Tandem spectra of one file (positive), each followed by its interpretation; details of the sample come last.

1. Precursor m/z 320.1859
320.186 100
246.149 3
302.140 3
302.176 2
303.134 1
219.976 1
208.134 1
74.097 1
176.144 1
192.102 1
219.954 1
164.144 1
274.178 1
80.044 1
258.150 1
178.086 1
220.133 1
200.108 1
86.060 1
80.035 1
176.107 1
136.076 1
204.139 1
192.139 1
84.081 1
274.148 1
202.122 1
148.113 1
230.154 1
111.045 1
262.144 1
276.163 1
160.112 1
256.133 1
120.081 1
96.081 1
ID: The ion is C18H26NO4+. Eluted at 0.7 min.
Peak assignments: 74.097 = C4H12N+ | 80.035 = CH6NO3+ | 84.081 = C5H10N+ | 86.060 = C4H8NO+ | 96.081 = C6H10N+ | 111.045 = C6H7O2+ | 120.081 = C8H10N+ | 136.076 = C8H10NO+ (loss of C10H16O3) | 148.113 = C10H14N+ (loss of C8H12O4) | 160.112 = C11H14N+ (loss of C7H12O4) | 164.144 = C11H18N+ (loss of C7H8O4) | 176.107 = C11H14NO+ (loss of C7H12O3) | 176.144 = C12H18N+ (loss of C6H8O4) | 178.086 = C10H12NO2+ (loss of C8H14O2) | 192.102 = C11H14NO2+ (loss of C7H12O2) | 192.139 = C12H18NO+ (loss of C6H8O3) | 200.108 = C13H14NO+ (loss of C5H12O3) | 204.139 = C13H18NO+ (loss of C5H8O3) | 208.134 = C12H18NO2+ (loss of C6H8O2) | 220.133 = C13H18NO2+ (loss of C5H8O2) | 230.154 = C15H20NO+ (loss of C3H6O3) | 246.149 = C15H20NO2+ (loss of C3H6O2) | 258.150 = C16H20NO2+ (loss of C2H6O2) | 262.144 = C15H20NO3+ (loss of C3H6O) | 302.176 = C18H24NO3+ (loss of H2O) | 320.186 = precursor

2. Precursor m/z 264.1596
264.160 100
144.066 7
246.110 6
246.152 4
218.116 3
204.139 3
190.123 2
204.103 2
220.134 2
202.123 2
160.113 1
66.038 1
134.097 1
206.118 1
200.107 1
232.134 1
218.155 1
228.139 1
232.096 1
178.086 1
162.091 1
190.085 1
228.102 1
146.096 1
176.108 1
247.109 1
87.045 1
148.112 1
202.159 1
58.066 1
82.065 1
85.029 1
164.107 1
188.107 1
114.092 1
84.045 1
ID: The ion is C15H22NO3+. Eluted at 0.7 min.
Peak assignments: 58.066 = C3H8N+ | 82.065 = C5H8N+ (loss of C10H14O3) | 84.045 = C4H6NO+ (loss of C11H16O2) | 85.029 = C4H5O2+ (loss of C11H17NO) | 87.045 = C4H7O2+ (loss of C11H15NO) | 114.092 = C6H12NO+ (loss of C9H10O2) | 134.097 = C9H12N+ (loss of C6H10O3) | 144.066 = C6H10NO3+ (loss of C9H12) | 146.096 = C10H12N+ (loss of C5H10O3) | 148.112 = C10H14N+ (loss of C5H8O3) | 160.113 = C11H14N+ (loss of C4H8O3) | 162.091 = C10H12NO+ (loss of C5H10O2) | 164.107 = C10H14NO+ (loss of C5H8O2) | 176.108 = C11H14NO+ (loss of C4H8O2) | 178.086 = C10H12NO2+ (loss of C5H10O) | 188.107 = C12H14NO+ (loss of C3H8O2) | 190.123 = C12H16NO+ (loss of C3H6O2) | 200.107 = C13H14NO+ (loss of C2H8O2) | 202.123 = C13H16NO+ (loss of C2H6O2) | 202.159 = C14H20N+ (loss of CH2O3) | 204.103 = C12H14NO2+ (loss of C3H8O) | 204.139 = C13H18NO+ (loss of C2H4O2) | 206.118 = C12H16NO2+ (loss of C3H6O) | 218.155 = C14H20NO+ (loss of CH2O2) | 220.134 = C13H18NO2+ (loss of C2H4O) | 228.139 = C15H18NO+ (loss of 2 H2O) | 232.134 = C14H18NO2+ (loss of CH4O) | 264.160 = precursor

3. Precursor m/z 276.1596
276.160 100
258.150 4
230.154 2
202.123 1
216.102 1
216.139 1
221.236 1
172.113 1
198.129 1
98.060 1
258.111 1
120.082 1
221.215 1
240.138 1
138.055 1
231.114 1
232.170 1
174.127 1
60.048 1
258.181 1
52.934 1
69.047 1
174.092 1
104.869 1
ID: The ion is C16H22NO3+. Eluted at 0.7 min.
Peak assignments: 98.060 = C5H8NO+ (loss of C11H14O2) | 120.082 = C8H10N+ (loss of C8H12O3) | 138.055 = C7H8NO2+ (loss of C9H14O) | 172.113 = C12H14N+ (loss of C4H8O3) | 174.092 = C11H12NO+ (loss of C5H10O2) | 174.127 = C12H16N+ (loss of C4H6O3) | 198.129 = C14H16N+ (loss of C2H6O3) | 202.123 = C13H16NO+ (loss of C3H6O2) | 216.102 = C13H14NO2+ (loss of C3H8O) | 216.139 = C14H18NO+ (loss of C2H4O2) | 230.154 = C15H20NO+ (loss of CH2O2) | 232.170 = C15H22NO+ (loss of CO2) | 258.150 = C16H20NO2+ (loss of H2O) | 276.160 = precursor

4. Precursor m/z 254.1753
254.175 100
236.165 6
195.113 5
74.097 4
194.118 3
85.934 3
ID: Likely formula C14H23NO3 ([M+H]+, ion C14H24NO3+). Eluted at 0.7 min.
Peak assignments: 74.097 = C4H12N+ (loss of C10H12O3) | 194.118 = C11H16NO2+ (loss of C3H8O) | 236.165 = C14H22NO2+ (loss of H2O) | 254.175 = precursor
Structure candidates for C14H23NO3 [M+H]+, most likely first: 1-(2,5-dimethoxyphenyl)-2-(propan-2-ylamino)propan-1-ol, COc1ccc(OC)c(C(O)C(C)NC(C)C)c1 0.37 | COc1ccc(C(O)CN(C)C)c(OC(C)C)c1 0.15 | CCC(C(O)c1ccc(O)c(O)c1)N(C)C(C)C (in silico) 0.03 | something else 0.45

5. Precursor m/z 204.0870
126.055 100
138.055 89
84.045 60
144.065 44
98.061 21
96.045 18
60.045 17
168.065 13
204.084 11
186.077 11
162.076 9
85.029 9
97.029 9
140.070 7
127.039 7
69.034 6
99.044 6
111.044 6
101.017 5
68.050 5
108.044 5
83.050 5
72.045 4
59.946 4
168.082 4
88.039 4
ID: The ion is C8H14NO5+. Class: Organooxygen compounds. Eluted at 0.8 min.
Peak assignments: 60.045 = C2H6NO+ (loss of C6H8O4) | 68.050 = C4H6N+ (loss of C4H8O5) | 69.034 = C4H5O+ (loss of C4H9NO4) | 83.050 = C5H7O+ (loss of C3H7NO4) | 84.045 = C4H6NO+ (loss of C4H8O4) | 85.029 = C4H5O2+ (loss of C4H9NO3) | 96.045 = C5H6NO+ (loss of C3H8O4) | 97.029 = C5H5O2+ (loss of C3H9NO3) | 98.061 = C5H8NO+ (loss of C3H6O4) | 99.044 = C5H7O2+ (loss of C3H7NO3) | 108.044 = C6H6NO+ (loss of C2H8O4) | 111.044 = C6H7O2+ (loss of C2H7NO3) | 126.055 = C6H8NO2+ (loss of C2H6O3) | 127.039 = C6H7O3+ (loss of C2H7NO2) | 138.055 = C7H8NO2+ (loss of CH6O3) | 140.070 = C7H10NO2+ (loss of CH2O2 + H2O) | 144.065 = C6H10NO3+ (loss of C2H4O2) | 162.076 = C6H12NO4+ (loss of C2H2O) | 168.065 = C8H10NO3+ (loss of 2 H2O) | 186.077 = C8H12NO4+ (loss of H2O)

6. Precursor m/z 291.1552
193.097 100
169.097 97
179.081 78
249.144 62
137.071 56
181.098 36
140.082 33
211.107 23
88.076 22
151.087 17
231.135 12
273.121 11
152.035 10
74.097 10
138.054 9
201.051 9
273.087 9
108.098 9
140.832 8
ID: Likely formula C12H22N2O6 ([M+H]+, ion C12H23N2O6+). Eluted at 1.0 min.
Peak assignments: 74.097 = C4H12N+ | 88.076 = C4H10NO+ | 137.071 = C7H9N2O+ (loss of C5H14O5) | 151.087 = C8H11N2O+ (loss of C4H12O5) | 152.035 = C7H6NO3+ (loss of C5H17NO3) | 169.097 = C8H13N2O2+ (loss of C4H10O4) | 179.081 = C9H11N2O2+ (loss of C3H12O4) | 181.098 = C9H13N2O2+ (loss of C3H10O4) | 193.097 = C10H13N2O2+ (loss of C2H10O4) | 211.107 = C10H15N2O3+ (loss of C2H8O3) | 231.135 = C10H19N2O4+ (loss of C2H4O2) | 249.144 = C10H21N2O5+ (loss of C2H2O) | 273.121 = C12H19NO6+•

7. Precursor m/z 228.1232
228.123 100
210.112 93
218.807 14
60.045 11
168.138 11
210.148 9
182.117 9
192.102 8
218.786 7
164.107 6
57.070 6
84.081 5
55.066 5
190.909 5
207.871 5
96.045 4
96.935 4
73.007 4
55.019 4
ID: The ion is C11H18NO4+. Eluted at 1.0 min.
Peak assignments: 55.019 = C3H3O+ (loss of C8H15NO3) | 57.070 = C4H9+ (loss of C7H9NO4) | 60.045 = C2H6NO+ (loss of C9H12O3) | 84.081 = C5H10N+ (loss of C6H8O4) | 96.045 = C5H6NO+ (loss of C6H12O3) | 164.107 = C10H14NO+ (loss of CH2O2 + H2O) | 192.102 = C11H14NO2+ (loss of 2 H2O) | 210.112 = C11H16NO3+ (loss of H2O) | 228.123 = precursor

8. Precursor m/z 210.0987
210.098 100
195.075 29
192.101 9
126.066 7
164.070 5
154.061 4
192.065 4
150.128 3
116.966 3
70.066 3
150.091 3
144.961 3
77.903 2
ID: Likely formula C8H11N5O2 ([M+H]+, ion C8H12N5O2+). Eluted at 1.1 min.
Peak assignments: 70.066 = C4H8N+ (loss of C4H4N4O2) | 126.066 = C5H8N3O+ (loss of C3H4N2O) | 154.061 = C6H8N3O2+ (loss of C2H4N2) | 164.070 = C7H8N4O+• | 192.065 = C8H8N4O2+• | 195.075 = C7H9N5O2+• | 210.098 = precursor
Structure candidates for C8H11N5O2 [M+H]+, most likely first: 8-hydroxy-6-imino-1,3,9-trimethylpurin-2-one, Cn1c(=N)c2nc(O)n(C)c2n(C)c1=O 0.08 | 2-amino-6-methoxy-7,9-dimethylpurin-8-one, COc1nc(N)nc2c1n(C)c(=O)n2C 0.06 | 8-Aminocaffeine, Cn1c(=O)c2c(nc(N)n2C)n(C)c1=O 0.04 | Cn1c(=O)c2c(nc(O)n2C)n(C)c1=N (in silico) 0.03 | something else 0.79

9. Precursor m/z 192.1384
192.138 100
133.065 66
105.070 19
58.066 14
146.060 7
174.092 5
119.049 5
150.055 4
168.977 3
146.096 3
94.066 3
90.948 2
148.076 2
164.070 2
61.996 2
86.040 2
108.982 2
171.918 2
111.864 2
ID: The ion is C12H18NO+. Eluted at 1.2 min.
Peak assignments: 58.066 = C3H8N+ (loss of C9H10O) | 94.066 = C6H8N+ (loss of C6H10O) | 105.070 = C8H9+ (loss of C4H9NO) | 119.049 = C8H7O+ (loss of C4H11N) | 133.065 = C9H9O+ (loss of C3H9N) | 146.096 = C10H12N+ (loss of C2H6O) | 192.138 = precursor
Structure candidates for C12H18NO [M]+, most likely first: (4-acetylphenyl)methyl-trimethylazanium, CC(=O)c1ccc(C[N+](C)(C)C)cc1 0.30 | something else 0.70

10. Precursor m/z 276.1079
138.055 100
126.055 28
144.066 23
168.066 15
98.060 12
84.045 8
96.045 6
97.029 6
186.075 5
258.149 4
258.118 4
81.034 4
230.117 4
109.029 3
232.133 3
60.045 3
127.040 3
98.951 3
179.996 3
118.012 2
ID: The ion is C11H18NO7+. Class: Organooxygen compounds. Eluted at 1.2 min.
Peak assignments: 84.045 = C4H6NO+ (loss of C7H12O6) | 96.045 = C5H6NO+ (loss of C6H12O6) | 97.029 = C5H5O2+ (loss of C6H13NO5) | 98.060 = C5H8NO+ (loss of C6H10O6) | 126.055 = C6H8NO2+ (loss of C5H10O5) | 138.055 = C7H8NO2+ (loss of C4H10O5) | 144.066 = C6H10NO3+ (loss of C5H8O4) | 168.066 = C8H10NO3+ (loss of C3H8O4)

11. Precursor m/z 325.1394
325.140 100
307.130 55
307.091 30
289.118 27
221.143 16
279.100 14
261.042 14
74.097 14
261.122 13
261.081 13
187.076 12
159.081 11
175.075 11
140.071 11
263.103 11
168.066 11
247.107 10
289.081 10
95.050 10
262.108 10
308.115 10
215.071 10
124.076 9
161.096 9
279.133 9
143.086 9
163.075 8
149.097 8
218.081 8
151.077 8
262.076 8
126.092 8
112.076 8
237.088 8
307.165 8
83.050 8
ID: The ion is C15H21N2O6+. Eluted at 1.5 min.
Peak assignments: 74.097 = C4H12N+ | 83.050 = C5H7O+ | 95.050 = C6H7O+ | 112.076 = C6H10NO+ | 124.076 = C7H10NO+ | 126.092 = C7H12NO+ (loss of C8H9NO5) | 140.071 = C7H10NO2+ (loss of C8H11NO4) | 143.086 = C11H11+ (loss of C4H10N2O6) | 149.097 = C10H13O+ (loss of C5H8N2O5) | 159.081 = C11H11O+ (loss of C4H10N2O5) | 161.096 = C11H13O+ (loss of C4H8N2O5) | 163.075 = C10H11O2+ (loss of C5H10N2O4) | 168.066 = C8H10NO3+ (loss of C7H11NO3) | 175.075 = C11H11O2+ (loss of C4H10N2O4) | 187.076 = C12H11O2+ (loss of C3H10N2O4) | 215.071 = C13H11O3+ (loss of C2H10N2O3) | 218.081 = C12H12NO3+ (loss of C3H9NO3) | 237.088 = C11H13N2O4+ (loss of C4H8O2) | 262.108 = C14H16NO4+ (loss of CH5NO2) | 263.103 = C13H15N2O4+ (loss of C2H6O2) | 307.130 = C15H19N2O5+ (loss of H2O) | 308.115 = C15H18NO6+ (loss of NH3) | 325.140 = precursor

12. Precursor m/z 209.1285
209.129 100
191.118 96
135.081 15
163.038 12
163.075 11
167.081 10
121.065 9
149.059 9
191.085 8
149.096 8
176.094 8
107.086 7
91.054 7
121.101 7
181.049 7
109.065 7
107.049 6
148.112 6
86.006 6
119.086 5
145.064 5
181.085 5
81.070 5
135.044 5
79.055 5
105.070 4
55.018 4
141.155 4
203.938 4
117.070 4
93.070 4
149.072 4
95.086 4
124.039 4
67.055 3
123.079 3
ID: The ion is C11H17N2O2+. Eluted at 1.6 min.
Peak assignments: 55.018 = C3H3O+ (loss of C8H14N2O) | 79.055 = C6H7+ (loss of C5H10N2O2) | 81.070 = C6H9+ (loss of C5H8N2O2) | 91.054 = C7H7+ (loss of C4H10N2O2) | 93.070 = C7H9+ (loss of C4H8N2O2) | 105.070 = C8H9+ (loss of C3H8N2O2) | 107.049 = C7H7O+ (loss of C4H10N2O) | 107.086 = C8H11+ (loss of C3H6N2O2) | 109.065 = C7H9O+ (loss of C4H8N2O) | 117.070 = C9H9+ (loss of C2H8N2O2) | 119.086 = C9H11+ (loss of C2H6N2O2) | 121.065 = C8H9O+ (loss of C3H8N2O) | 121.101 = C9H13+ (loss of C2H4N2O2) | 135.044 = C8H7O2+ (loss of C3H10N2) | 135.081 = C9H11O+ (loss of C2H6N2O) | 148.112 = C10H14N+ (loss of CH3NO2) | 149.059 = C9H9O2+ (loss of C2H8N2) | 149.096 = C10H13O+ (loss of CH4N2O) | 163.075 = C10H11O2+ (loss of CH6N2) | 191.118 = C11H15N2O+ (loss of H2O) | 209.129 = precursor

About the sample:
Source given for the study: environmental samples
Acquired on: Q Exactive HF
Preparation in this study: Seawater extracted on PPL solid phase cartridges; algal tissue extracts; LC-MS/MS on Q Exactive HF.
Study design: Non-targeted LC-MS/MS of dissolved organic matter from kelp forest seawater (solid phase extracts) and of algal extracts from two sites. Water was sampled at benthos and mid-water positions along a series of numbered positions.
This injection: setting: kelp forest site 2; water position: Mid_water; extract: PPL solid phase extraction; material: seawater dissolved organic matter
Project: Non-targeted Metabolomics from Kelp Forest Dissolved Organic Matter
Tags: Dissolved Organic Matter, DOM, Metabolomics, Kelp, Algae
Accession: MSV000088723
